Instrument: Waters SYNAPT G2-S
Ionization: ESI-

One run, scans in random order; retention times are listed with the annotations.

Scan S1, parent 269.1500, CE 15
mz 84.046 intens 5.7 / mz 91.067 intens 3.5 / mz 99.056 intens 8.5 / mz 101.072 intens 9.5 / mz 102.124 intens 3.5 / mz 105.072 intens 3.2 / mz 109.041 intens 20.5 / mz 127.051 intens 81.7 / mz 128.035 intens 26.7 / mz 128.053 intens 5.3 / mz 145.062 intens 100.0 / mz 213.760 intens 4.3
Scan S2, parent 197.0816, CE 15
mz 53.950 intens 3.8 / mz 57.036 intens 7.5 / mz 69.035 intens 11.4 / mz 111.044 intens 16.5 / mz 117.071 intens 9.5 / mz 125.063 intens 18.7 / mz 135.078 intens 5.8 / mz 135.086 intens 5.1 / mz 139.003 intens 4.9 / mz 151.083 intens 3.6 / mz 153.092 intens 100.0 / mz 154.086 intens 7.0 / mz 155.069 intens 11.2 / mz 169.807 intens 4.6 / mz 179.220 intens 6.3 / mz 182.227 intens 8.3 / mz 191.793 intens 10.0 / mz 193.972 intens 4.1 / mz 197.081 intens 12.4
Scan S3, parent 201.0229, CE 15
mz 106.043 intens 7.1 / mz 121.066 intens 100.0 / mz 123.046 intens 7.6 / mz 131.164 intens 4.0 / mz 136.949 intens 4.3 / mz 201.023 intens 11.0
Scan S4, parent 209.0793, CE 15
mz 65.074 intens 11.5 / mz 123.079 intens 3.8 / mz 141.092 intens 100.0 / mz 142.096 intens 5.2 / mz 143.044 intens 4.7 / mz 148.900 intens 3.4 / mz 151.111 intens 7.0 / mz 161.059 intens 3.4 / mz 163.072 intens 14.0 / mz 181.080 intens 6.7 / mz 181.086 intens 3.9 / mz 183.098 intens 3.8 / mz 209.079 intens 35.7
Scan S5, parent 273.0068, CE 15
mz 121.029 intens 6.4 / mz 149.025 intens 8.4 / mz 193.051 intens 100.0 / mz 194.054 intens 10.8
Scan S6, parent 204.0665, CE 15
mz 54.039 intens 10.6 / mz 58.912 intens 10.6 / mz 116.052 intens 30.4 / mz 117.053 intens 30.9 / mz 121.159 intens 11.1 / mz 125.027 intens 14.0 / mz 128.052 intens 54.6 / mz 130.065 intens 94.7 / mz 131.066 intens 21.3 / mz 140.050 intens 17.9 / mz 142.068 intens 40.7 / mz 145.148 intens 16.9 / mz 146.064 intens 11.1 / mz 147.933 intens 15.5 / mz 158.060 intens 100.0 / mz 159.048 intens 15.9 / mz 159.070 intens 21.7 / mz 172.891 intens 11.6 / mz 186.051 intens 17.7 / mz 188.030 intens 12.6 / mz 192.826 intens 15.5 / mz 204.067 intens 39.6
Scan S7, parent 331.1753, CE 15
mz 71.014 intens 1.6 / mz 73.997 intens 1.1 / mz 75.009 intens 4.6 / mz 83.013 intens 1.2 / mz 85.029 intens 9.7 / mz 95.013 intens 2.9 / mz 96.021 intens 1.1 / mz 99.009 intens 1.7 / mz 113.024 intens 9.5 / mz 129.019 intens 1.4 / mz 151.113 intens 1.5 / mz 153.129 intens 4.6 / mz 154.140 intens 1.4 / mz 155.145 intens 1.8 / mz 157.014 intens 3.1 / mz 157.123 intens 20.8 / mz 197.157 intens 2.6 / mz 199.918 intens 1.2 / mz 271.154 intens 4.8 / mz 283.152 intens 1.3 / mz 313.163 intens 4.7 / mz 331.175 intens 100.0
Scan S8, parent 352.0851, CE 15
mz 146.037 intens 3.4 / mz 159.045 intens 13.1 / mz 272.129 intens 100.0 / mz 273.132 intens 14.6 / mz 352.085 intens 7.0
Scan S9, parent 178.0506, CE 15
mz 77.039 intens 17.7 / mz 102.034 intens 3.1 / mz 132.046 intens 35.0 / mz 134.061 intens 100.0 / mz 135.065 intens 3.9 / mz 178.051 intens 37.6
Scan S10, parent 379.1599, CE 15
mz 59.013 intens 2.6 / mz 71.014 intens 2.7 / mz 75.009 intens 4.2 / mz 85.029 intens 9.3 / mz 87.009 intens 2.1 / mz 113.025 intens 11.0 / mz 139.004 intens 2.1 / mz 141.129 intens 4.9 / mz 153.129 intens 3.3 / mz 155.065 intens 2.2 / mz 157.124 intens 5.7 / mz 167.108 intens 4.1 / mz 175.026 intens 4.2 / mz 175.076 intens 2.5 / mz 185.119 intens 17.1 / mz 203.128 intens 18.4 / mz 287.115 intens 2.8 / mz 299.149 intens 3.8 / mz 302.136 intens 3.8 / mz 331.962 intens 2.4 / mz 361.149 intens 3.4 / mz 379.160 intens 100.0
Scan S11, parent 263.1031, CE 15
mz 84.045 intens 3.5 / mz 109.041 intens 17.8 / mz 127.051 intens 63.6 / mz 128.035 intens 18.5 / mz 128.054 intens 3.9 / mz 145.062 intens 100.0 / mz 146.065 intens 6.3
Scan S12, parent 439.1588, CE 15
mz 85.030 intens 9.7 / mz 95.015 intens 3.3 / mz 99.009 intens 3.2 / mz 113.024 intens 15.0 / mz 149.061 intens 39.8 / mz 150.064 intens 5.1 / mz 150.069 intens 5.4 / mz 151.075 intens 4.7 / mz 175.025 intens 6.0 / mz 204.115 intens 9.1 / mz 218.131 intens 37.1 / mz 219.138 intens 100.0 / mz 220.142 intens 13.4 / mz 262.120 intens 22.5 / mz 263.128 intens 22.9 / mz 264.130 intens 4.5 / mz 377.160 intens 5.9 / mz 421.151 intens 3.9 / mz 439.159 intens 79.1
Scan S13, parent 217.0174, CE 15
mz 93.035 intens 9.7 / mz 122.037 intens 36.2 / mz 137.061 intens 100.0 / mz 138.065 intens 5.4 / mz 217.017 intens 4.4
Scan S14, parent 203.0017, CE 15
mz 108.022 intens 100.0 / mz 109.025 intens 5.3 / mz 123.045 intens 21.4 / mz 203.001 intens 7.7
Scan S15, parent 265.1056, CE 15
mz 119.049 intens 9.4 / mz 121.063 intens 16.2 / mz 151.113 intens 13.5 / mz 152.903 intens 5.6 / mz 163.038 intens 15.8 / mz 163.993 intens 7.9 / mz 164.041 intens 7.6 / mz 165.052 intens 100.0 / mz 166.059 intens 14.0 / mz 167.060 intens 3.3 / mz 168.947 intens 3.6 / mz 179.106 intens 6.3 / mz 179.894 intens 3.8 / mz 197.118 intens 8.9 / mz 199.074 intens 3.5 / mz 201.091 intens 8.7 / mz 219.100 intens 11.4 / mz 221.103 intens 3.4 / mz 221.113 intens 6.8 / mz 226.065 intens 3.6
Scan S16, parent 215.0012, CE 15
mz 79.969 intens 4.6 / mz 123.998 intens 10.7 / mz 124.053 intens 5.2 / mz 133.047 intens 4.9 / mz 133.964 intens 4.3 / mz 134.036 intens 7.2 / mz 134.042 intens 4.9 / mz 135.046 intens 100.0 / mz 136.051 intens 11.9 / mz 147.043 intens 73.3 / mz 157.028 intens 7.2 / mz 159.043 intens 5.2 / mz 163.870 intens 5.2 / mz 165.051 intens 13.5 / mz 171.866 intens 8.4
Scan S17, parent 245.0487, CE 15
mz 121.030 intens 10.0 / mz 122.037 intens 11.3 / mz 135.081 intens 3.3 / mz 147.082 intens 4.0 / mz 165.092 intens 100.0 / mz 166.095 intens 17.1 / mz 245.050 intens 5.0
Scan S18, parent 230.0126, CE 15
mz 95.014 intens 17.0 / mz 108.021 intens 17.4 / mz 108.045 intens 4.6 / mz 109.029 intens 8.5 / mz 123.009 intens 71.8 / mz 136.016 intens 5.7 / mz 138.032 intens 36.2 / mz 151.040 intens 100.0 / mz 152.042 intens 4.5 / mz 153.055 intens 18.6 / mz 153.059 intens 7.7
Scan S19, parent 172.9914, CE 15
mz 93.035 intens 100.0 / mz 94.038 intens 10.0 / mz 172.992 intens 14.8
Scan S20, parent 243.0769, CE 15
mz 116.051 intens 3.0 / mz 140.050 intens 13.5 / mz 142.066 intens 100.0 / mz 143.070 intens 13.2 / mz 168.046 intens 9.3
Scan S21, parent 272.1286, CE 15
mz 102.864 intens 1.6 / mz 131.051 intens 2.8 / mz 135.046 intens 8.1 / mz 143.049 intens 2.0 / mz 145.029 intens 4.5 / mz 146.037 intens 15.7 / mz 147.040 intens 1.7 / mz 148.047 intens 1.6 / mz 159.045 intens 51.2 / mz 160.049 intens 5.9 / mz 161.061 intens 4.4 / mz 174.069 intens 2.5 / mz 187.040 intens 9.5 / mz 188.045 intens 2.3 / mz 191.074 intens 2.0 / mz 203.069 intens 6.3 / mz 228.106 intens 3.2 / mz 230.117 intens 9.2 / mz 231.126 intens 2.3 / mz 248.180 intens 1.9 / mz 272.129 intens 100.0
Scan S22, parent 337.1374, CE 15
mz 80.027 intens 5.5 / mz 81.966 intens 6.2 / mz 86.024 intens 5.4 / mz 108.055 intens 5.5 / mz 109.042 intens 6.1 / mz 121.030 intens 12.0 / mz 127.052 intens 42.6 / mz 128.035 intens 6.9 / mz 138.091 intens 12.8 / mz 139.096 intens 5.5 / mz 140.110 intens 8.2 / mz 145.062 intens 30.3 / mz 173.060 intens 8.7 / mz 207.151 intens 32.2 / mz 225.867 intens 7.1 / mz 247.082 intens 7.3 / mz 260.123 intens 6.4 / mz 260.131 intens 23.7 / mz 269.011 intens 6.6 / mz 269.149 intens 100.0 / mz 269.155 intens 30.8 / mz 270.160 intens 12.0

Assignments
S1 (269.1500): Ion C13H21N2O4-, likely [M-H]- of C13H22N2O4; structure open. Class: Carboxylic acids and derivatives. RT 5.9 min.
Annotated peaks: 84.046 = C4H6NO- loss of C9H15NO3; 99.056 = C4H7N2O- loss of C9H14O3; 101.072 = C4H9N2O- loss of C9H12O3; 109.041 = C5H5N2O- loss of C8H16O3; 127.051 = C5H7N2O2- loss of C8H14O2; 128.035 = C5H6NO3- loss of C8H15NO; 145.062 = C5H9N2O3- loss of C8H12O
S2 (197.0816): Ion C10H13O4-, likely [M-H]- of C10H14O4; structure open. Estimated probability 0.96. RT 3.6 min.
Annotated peaks: 57.036 = C3H5O- loss of C7H8O3; 69.035 = C4H5O- loss of C6H8O3; 111.044 = C6H7O2- loss of C4H6O2; 117.071 = C9H9- loss of CH4O4; 153.092 = C9H13O2- loss of CO2; 197.081 = precursor
S3 (201.0229): Ion C8H9O4S-, likely [M-H]- of C8H10O4S; structure open. Estimated probability 0.74. RT 4.7 min.
Candidates for C8H10O4S [M-H]-, with the chance of each: 4-ethylphenyl hydrogen sulfate, CCc1ccc(OS(=O)(=O)O)cc1, p=0.26; 3-ethylphenyl sulfate, CCc1cccc(OS(=O)(=O)O)c1, p=0.15; (3-hydroxy-4-methoxyphenyl)methanesulfinic acid, COc1ccc(CS(=O)O)cc1O, p=0.07; not listed, p=0.52
Annotated peaks: 121.066 = C8H9O- loss of SO3; 123.046 = C7H7O2- loss of CH2O2S; 201.023 = precursor
S4 (209.0793): Ion formula C9H14NaO4-; adduct and structure open. This ion alone may not settle the call. Estimated probability 0.98. RT 4.3 min.
Annotated peaks: 141.092 = C8H13O2- loss of CHNaO2; 209.079 = precursor
S5 (273.0068): Ion C10H9O7S-, likely [M-H]- of C10H10O7S; structure open. Estimated probability 0.99. RT 3.0 min.
Annotated peaks: 121.029 = C7H5O2- loss of C3H4O5S; 149.025 = C8H5O3- loss of C2H4O4S; 193.051 = C10H9O4- loss of SO3
S6 (204.0665): Ion formula C11H10NO3-; adduct and structure open. Class: Indoles and derivatives. Estimated probability 1.00. RT 3.4 min.
Annotated peaks: 116.052 = C8H6N- loss of C3H4O3; 128.052 = C9H6N- loss of C2H4O3; 130.065 = C9H8N- loss of C2H2O3; 140.050 = C10H6N- loss of CH2O2 + H2O; 158.060 = C10H8NO- loss of CH2O2; 204.067 = precursor
S7 (331.1753): Ion formula C16H27O7-; adduct and structure open. RT 6.9 min.
Annotated peaks: 71.014 = C3H3O2-; 75.009 = C2H3O3-; 83.013 = C4H3O2-; 85.029 = C4H5O2-; 95.013 = C5H3O2-; 99.009 = C4H3O3-; 113.024 = C5H5O3-; 129.019 = C5H5O4-; 151.113 = C10H15O- loss of C6H12O6; 153.129 = C10H17O- loss of C6H10O6; 155.145 = C10H19O- loss of C6H8O6; 157.014 = C6H5O5- loss of C10H22O2; 157.123 = C9H17O2- loss of C7H10O5; 271.154 = C14H23O5- loss of C2H4O2; 331.175 = precursor
S8 (352.0851): Ion C16H18NO6S-, likely [M-H]- of C16H19NO6S; structure open. RT 6.7 min.
Annotated peaks: 159.045 = C10H7O2- loss of C6H11NO4S; 272.129 = C16H18NO3- loss of SO3; 352.085 = precursor
S9 (178.0506): Ion formula C9H8NO3-; adduct and structure open. Estimated probability 1.00. RT 2.4 min.
Annotated peaks: 77.039 = C6H5- loss of C3H3NO3; 132.046 = C8H6NO- loss of CH2O2; 134.061 = C8H8NO- loss of CO2; 178.051 = precursor
S10 (379.1599): Ion C16H27O10-, likely [M-H]- of C16H28O10; structure open. RT 3.1 min.
Annotated peaks: 59.013 = C2H3O2-; 71.014 = C3H3O2-; 75.009 = C2H3O3-; 85.029 = C4H5O2-; 87.009 = C3H3O3-; 113.025 = C5H5O3-; 141.129 = C9H17O-; 153.129 = C10H17O-; 157.124 = C9H17O2-; 167.108 = C10H15O2-; 175.026 = C6H7O6-; 175.076 = C11H11O2-; 185.119 = C10H17O3- loss of C6H10O7; 203.128 = C10H19O4- loss of C6H8O6; 287.115 = C13H19O7- loss of C3H8O3; 299.149 = C15H23O6- loss of CH4O4; 361.149 = C16H25O9- loss of H2O; 379.160 = precursor
S11 (263.1031): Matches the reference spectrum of Phenylacetylglutamine. Formula C13H16N2O4, ion [M-H]-, structure NC(=O)CCC(NC(=O)Cc1ccccc1)C(=O)O. A positional isomer or stereoisomer could give the same spectrum. Compound class: Carboxylic acids and derivatives. RT 2.4 min.
Annotated peaks: 84.045 = C4H6NO- loss of C9H9NO3; 109.041 = C5H5N2O- loss of C8H10O3; 127.051 = C5H7N2O2- loss of C8H8O2; 128.035 = C5H6NO3- (piece *C(CCC(N)=O)C(=O)O); 145.062 = C5H9N2O3- (piece *NC(CCC(N)=O)C(=O)O)
S12 (439.1588): Ion C21H27O10-, likely [M-H]- of C21H28O10; structure open. RT 5.6 min.
Candidates for C21H28O10 [M-H]-, with the chance of each: gamma-CEHC glucuronide, Cc1c(OC2OC(C(=O)O)C(O)C(O)C2O)cc2c(c1C)OC(C)(CCC(=O)O)CC2, p=0.44; not listed, p=0.56
Annotated peaks: 85.030 = C4H5O2-; 113.024 = C5H5O3-; 149.061 = C9H9O2-; 175.025 = C6H7O6-; 219.138 = C14H19O2-; 263.128 = C15H19O4- loss of C6H8O6; 377.160 = C20H25O7- loss of CH2O3; 439.159 = precursor
S13 (217.0174): Ion C8H9O5S-, likely [M-H]- of C8H10O5S; structure open. Estimated probability 0.99. RT 4.1 min.
Candidates for C8H10O5S [M-H]-, with the chance of each: (5-ethyl-2-hydroxyphenyl)oxidanesulfonic acid, CCc1ccc(O)c(OS(=O)(=O)O)c1, p=0.18; 2-methoxy-4-methylphenol sulfate, COc1cc(C)ccc1OS(=O)(=O)O, p=0.06; (4-ethyl-2-hydroxyphenyl) hydrogen sulfate, CCc1ccc(OS(=O)(=O)O)c(O)c1 (in silico), p=0.04; not listed, p=0.72
Annotated peaks: 93.035 = C6H5O- loss of C2H4O4S; 137.061 = C8H9O2- loss of SO3; 217.017 = precursor
S14 (203.0017): Ion formula C7H7O5S-; adduct and structure open. Class: Organic sulfuric acids and derivatives. Estimated probability 1.00. RT 2.3 min.
Annotated peaks: 123.045 = C7H7O2- loss of SO3; 203.001 = precursor
S15 (265.1056): Ion formula C12H18NaO5-; adduct and structure open. This ion alone may not settle the call. RT 5.2 min.
Annotated peaks: 119.049 = C6H8NaO- loss of C6H10O4; 121.063 = C6H10NaO- loss of C6H8O4; 151.113 = C10H15O- loss of C2H3NaO4; 163.038 = C7H8NaO3- loss of C5H10O2; 165.052 = C7H10NaO3- loss of C5H8O2; 179.106 = C9H16NaO2- loss of C3H2O3; 201.091 = C11H14NaO2- loss of CH2O2 + H2O; 219.100 = C11H16NaO3- loss of CH2O2
S16 (215.0012): Ion C8H7O5S-, likely [M-H]- of C8H8O5S; structure open. RT 3.6 min.
Candidates for C8H8O5S [M-H]-, with the chance of each: (5-ethenyl-2-hydroxyphenyl)oxidanesulfonic acid, C=Cc1ccc(O)c(OS(=O)(=O)O)c1, p=0.20; (4-ethenyl-2-hydroxyphenyl) hydrogen sulfate, C=Cc1ccc(OS(=O)(=O)O)c(O)c1 (in silico), p=0.05; O=S(=O)(O)C=Cc1ccc(O)c(O)c1 (in silico), p=0.03; not listed, p=0.72
Annotated peaks: 135.046 = C8H7O2- loss of SO3
S17 (245.0487): Ion formula C10H13O5S-; adduct and structure open. Class: Organic sulfuric acids and derivatives. RT 3.5 min.
Annotated peaks: 121.030 = C7H5O2- loss of C3H8O3S; 165.092 = C10H13O2- loss of SO3; 245.050 = precursor
S18 (230.0126): Ion C8H8NO5S-, likely [M-H]- of C8H9NO5S; structure open. Class: Organooxygen compounds. RT 2.2 min.
Annotated peaks: 95.014 = C5H3O2- loss of C3H5NO3S; 108.045 = C6H6NO- loss of C2H2O4S; 109.029 = C6H5O2- loss of C2H3NO3S; 151.040 = C8H7O3- loss of HNO2S
S19 (172.9914): [M-H]- of C6H6O4S: Phenylsulfate, O=S(=O)(O)Oc1ccccc1. Class: Organic sulfuric acids and derivatives. RT 2.3 min.
Candidates for C6H6O4S [M-H]-, with the chance of each: Phenylsulfate, O=S(=O)(O)Oc1ccccc1, p=0.93; not listed, p=0.07
Annotated peaks: 93.035 = C6H5O- (piece *Oc1ccccc1); 172.992 = precursor
S20 (243.0769): Ion C13H11N2O3-, likely [M-H]- of C13H12N2O3; structure open. RT 3.8 min.
Candidates for C13H12N2O3 [M-H]-, with the chance of each: Indolyl-3-acryloylglycine, O=C(O)CNC(=O)C=Cc1c[nH]c2ccccc12, p=0.30; 2-[3-(1H-indol-2-yl)prop-2-enoylamino]acetic acid, O=C(O)CNC(=O)C=Cc1cc2ccccc2[nH]1, p=0.28; not listed, p=0.42
Annotated peaks: 140.050 = C10H6N- loss of C3H5NO3; 142.066 = C10H8N- loss of C3H3NO3; 168.046 = C11H6NO- loss of C2H5NO2
S21 (272.1286): Ion formula C16H18NO3-; adduct and structure open. RT 6.7 min.
Annotated peaks: 131.051 = C9H7O- loss of C7H11NO2; 135.046 = C8H7O2- loss of C8H11NO; 145.029 = C9H5O2- loss of C7H13NO; 159.045 = C10H7O2- loss of C6H11NO; 161.061 = C10H9O2- loss of C6H9NO; 187.040 = C11H7O3- loss of C5H11N; 230.117 = C14H16NO2- loss of C2H2O; 272.129 = precursor
S22 (337.1374): Ion C14H22N2NaO6-, likely [M-H+HCOONa]- of C13H22N2O4; structure open. Class: Carboxylic acids and derivatives. This ion alone may not settle the call. Estimated probability 0.93. RT 4.6 min.
Annotated peaks: 109.042 = C5H5N2O-; 121.030 = C7H5O2-; 127.052 = C5H7N2O2-; 128.035 = C5H6NO3-; 145.062 = C5H9N2O3- loss of C9H13NaO3; 207.151 = C12H19N2O- loss of C2H3NaO5
